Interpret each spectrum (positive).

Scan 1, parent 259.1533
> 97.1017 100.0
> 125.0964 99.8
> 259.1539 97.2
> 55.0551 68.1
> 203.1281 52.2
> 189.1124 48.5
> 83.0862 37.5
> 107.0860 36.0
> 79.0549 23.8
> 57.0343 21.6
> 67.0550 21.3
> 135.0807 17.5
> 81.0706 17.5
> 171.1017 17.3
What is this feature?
Assigned ions: 125.0964 C8H13O+, 97.1017 C7H13+. C13H23O5+; most likely C13H22O5 as [M+H]+. No structure assigned. Class: Fatty Acyls. Estimated probability 0.87. Elutes at 2.5 min.
Possible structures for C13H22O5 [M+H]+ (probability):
  5% COC(=O)CCCCCCCC(=O)OCC1CO1 (in silico)
  4% 9-[(3-methyloxiran-2-yl)methoxy]-9-oxononanoic acid, CC1OC1COC(=O)CCCCCCCC(=O)O
  3% 10-(oxiran-2-ylmethoxy)-10-oxodecanoic acid, O=C(O)CCCCCCCCC(=O)OCC1CO1
  88% something else

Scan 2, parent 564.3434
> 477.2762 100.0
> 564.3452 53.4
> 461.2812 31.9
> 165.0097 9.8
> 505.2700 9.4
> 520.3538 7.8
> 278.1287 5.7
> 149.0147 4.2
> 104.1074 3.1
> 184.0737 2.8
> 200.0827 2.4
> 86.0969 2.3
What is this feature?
No confident match or formula. Elutes at 2.6 min.

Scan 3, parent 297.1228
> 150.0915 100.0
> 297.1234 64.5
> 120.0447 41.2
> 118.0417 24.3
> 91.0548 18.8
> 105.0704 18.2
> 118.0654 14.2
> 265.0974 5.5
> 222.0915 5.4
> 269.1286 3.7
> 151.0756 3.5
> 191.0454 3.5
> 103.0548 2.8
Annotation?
Assigned ions: 265.0974 C16H13N2O2+, 150.0915 C9H12NO+, 120.0447 C7H6NO+, 118.0654 C8H8N+, 105.0704 C8H9+, 91.0548 C7H7+. Best ion formula, uncertain: C17H17N2O3+. Estimated probability 0.87. Elutes at 2.4 min.

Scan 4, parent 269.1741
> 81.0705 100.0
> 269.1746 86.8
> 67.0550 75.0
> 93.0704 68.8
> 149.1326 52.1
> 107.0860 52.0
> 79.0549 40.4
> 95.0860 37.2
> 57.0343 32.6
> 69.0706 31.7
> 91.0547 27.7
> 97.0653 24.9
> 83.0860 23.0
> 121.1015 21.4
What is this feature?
Assigned ions: 93.0704 C7H9+, 81.0705 C6H9+, 67.0550 C5H7+. Composition C15H25O4+; not identified further. Estimated probability 1.00. Elutes at 2.6 min.

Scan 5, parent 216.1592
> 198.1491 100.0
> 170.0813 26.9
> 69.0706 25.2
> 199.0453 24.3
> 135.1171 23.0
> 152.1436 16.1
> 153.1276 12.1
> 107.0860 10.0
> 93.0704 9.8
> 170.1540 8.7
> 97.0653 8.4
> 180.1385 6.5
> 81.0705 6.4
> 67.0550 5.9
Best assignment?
Peaks explained: 198.1491 C11H20NO2+, 135.1171 C10H15+, 69.0706 C5H9+. Level 3: related to the [M+H]+ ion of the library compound, CCCC(C)CC(CN)CC(=O)O, with +CO (+27.9949 Da). Formula C11H21NO3, [M+H]+. Treat the relationship as a lead only. Elutes at 2.5 min.

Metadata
Organism: Mus musculus
Acquired on: Q Exactive Plus
Preparation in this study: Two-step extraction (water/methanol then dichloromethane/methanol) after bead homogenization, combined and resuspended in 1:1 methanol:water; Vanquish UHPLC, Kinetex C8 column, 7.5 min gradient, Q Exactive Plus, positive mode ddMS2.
Material: lung tissue
Method: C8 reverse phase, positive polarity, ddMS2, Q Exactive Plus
Latitude and longitude as deposited: 35.19 N, 97.44 W
Health: influenza
Treatment: influenza A virus infection
Extract: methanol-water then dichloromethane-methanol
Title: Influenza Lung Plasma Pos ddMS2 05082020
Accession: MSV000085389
